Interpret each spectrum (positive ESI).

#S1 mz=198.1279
91.0544 999 C7H7+
198.1281 153 C14H16N+ precursor
98.0963 134 C6H12N+
74.0968 128
83.0858 83 C6H11+
116.1071 48
81.0703 48 C6H9+
179.1554 41
115.9642 40
181.1010 40
179.1177 35
100.0756 33
100.1121 31
Result: Composition C14H16N+; not identified further. Likely class: Benzene and substituted derivatives. tR 702 s.

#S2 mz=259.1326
259.1334 999 C16H19O3+ precursor
241.1234 445 C16H17O2+ (loss of H2O)
231.1384 430 C15H19O2+ (loss of CO)
165.0918 327 C10H13O2+ (loss of C6H6O)
189.0919 323 C12H13O2+ (loss of C4H6O)
215.1075 285 C14H15O2+ (loss of C2H4O)
217.1226 160 C14H17O2+ (loss of C2H2O)
225.1335 149
143.0854 107 C11H11+
216.1281 106
95.0858 101 C7H11+
173.1315 86
109.1009 80 C8H13+
136.1119 79
119.0852 74 C9H11+
88.8964 66
88.0306 63 C7H4+•
Result: Ion formula probably C16H19O3+. tR 304 s.

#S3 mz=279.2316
95.0857 999 C7H11+
81.0701 915 C6H9+
279.2318 769 C18H31O2+ precursor
109.1012 690 C8H13+
67.0547 673 C5H7+
69.0702 618 C5H9+
153.1279 612 C10H17O+
135.1168 494 C10H15+
80.9480 478
107.0858 462 C8H11+
83.0858 433 C6H11+
121.1014 371 C9H13+
93.0699 371 C7H9+
64.9779 309
79.0545 305 C6H7+
261.2225 235 C18H29O+ (loss of H2O)
97.1013 234 C7H13+
123.1171 231 C9H15+
57.0704 123 C4H9+
55.0548 118 C4H7+
113.0961 117 C7H13O+
133.1010 114 C10H13+
91.0541 113 C7H7+
55.0184 104 C3H3O+
71.0859 91 C5H11+
219.2105 88 C16H27+ (loss of C2H4O2)
145.1015 82 C11H13+
111.0811 78 C7H11O+
Result: Composition C18H31O2+; not identified further. Likely class: Fatty Acyls. Possibly formed in the source. tR 415 s.

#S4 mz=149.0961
149.0964 999 C10H13O+ precursor
121.1014 210 C9H13+ (loss of CO)
93.0701 200 C7H9+ (loss of C3H4O)
105.0701 93 C8H9+ (loss of C2H4O)
121.0287 87
79.0546 54 C6H7+ (loss of C4H6O)
91.0545 49 C7H7+ (loss of C3H6O)
107.0856 43 C8H11+ (loss of C2H2O)
132.1024 33
124.9680 27
81.0702 26 C6H9+ (loss of C4H4O)
123.9646 25
65.0391 20 C5H5+ (loss of C5H8O)
123.0806 12 C8H11O+ (loss of C2H2)
119.0861 10 C9H11+ (loss of CH2O)
130.9668 8
131.0857 8
88.0760 8
116.0621 7
94.0735 7
125.9614 6
Result: Composition C10H13O+; not identified further. tR 299 s.

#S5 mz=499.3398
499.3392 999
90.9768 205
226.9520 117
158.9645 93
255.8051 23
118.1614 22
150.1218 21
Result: No confident match or formula. tR 473 s.

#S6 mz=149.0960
149.0964 999 C10H13O+ precursor
105.0338 183 C7H5O+ (loss of C3H8)
121.1014 177 C9H13+ (loss of CO)
93.0701 135 C7H9+ (loss of C3H4O)
105.0700 64 C8H9+ (loss of C2H4O)
79.0546 44 C6H7+ (loss of C4H6O)
91.0544 30 C7H7+ (loss of C3H6O)
123.9644 20
124.9679 17
123.0807 17 C8H11O+ (loss of C2H2)
107.0856 16 C8H11+ (loss of C2H2O)
64.9277 14
132.1021 12
119.0859 7
88.0760 5
Result: Composition C10H13O+; not identified further. tR 349 s.

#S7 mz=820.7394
549.4894 999 C35H65O4+
95.0856 832 C7H11+
121.1013 786 C9H13+
81.0702 635 C6H9+
135.1169 507 C10H15+
83.0857 486 C6H11+
313.2740 455 C19H37O3+
97.1019 437 C7H13+
57.0706 421 C4H9+
67.0549 368 C5H7+
109.1019 362 C8H13+
69.0705 359 C5H9+
111.0811 312 C7H11O+
547.4742 308 C35H63O4+
123.1175 305 C9H15+
93.0704 300 C7H9+
71.0862 294 C5H11+
550.4931 260
85.1018 159 C6H13+
107.0862 148 C8H11+
311.2592 143 C19H35O3+
237.2231 140
219.2118 136 C16H27+
55.0551 130 C4H7+
149.1337 121 C11H17+
91.0580 83
79.0548 80 C6H7+
180.0718 67
Result: triacylglycerol; TG 48:2; C51H94O6; [M+NH4]+. tR 651 s.

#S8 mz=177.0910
177.0912 999 C11H13O2+ precursor
149.0959 216 C10H13O+ (loss of CO)
119.0494 115 C8H7O+ (loss of C3H6O)
121.0650 113 C8H9O+ (loss of C3H4O)
91.0545 53 C7H7+ (loss of C4H6O2)
88.0220 37
107.0858 31 C8H11+ (loss of C3H2O2)
121.1019 30 C9H13+ (loss of C2O2)
93.0701 28 C7H9+ (loss of C4H4O2)
65.9088 24
51.9332 23
Result: Composition C11H13O2+; not identified further. tR 478 s.

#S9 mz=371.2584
371.2580 999 C24H35O3+ precursor
235.1694 321 C15H23O2+
95.0856 142 C7H11+
121.1013 89 C9H13+
81.0702 88 C6H9+
161.0962 82 C11H13O+
107.0859 77 C8H11+
149.0965 72 C10H13O+
159.1172 68 C12H15+
135.1164 58 C10H15+
353.2471 57 C24H33O2+ (loss of H2O)
175.1127 55 C12H15O+
217.1591 53 C15H21O+
173.0956 45 C12H13O+
201.1646 44 C15H21+
119.0855 44 C9H11+
163.1116 42 C11H15O+
100.1211 41
97.1014 39 C7H13+
133.1013 39 C10H13+
93.0701 38 C7H9+
151.1116 37 C10H15O+
219.8392 36
298.8682 35
82.9456 32
Result: Composition C24H35O3+; not identified further. tR 371 s.

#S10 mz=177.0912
177.0911 999 C11H13O2+ precursor
149.0964 189 C10H13O+ (loss of CO)
119.0491 129 C8H7O+ (loss of C3H6O)
121.0651 106 C8H9O+ (loss of C3H4O)
88.0218 50
91.0541 48 C7H7+ (loss of C4H6O2)
153.9378 38
58.0656 31
111.9682 31
70.9423 30
162.0676 27 C10H10O2+•
121.1011 26 C9H13+ (loss of C2O2)
69.0573 23
86.0868 23
Result: Composition C11H13O2+; not identified further. tR 427 s.

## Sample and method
Organism or sample type: Rattus norvegicus
MS platform: Q Exactive
Preparation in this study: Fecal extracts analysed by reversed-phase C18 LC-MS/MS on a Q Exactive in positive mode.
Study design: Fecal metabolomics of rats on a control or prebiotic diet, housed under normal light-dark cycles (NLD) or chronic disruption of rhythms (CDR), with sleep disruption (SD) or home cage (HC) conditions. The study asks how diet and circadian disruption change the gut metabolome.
This injection: material: feces; setting: normal light-dark cycle; treatment: prebiotic diet
Data set: ONR Primary - Rat - fecal
Keywords: ONR, Stool, metabolomics, sleep, GNPS
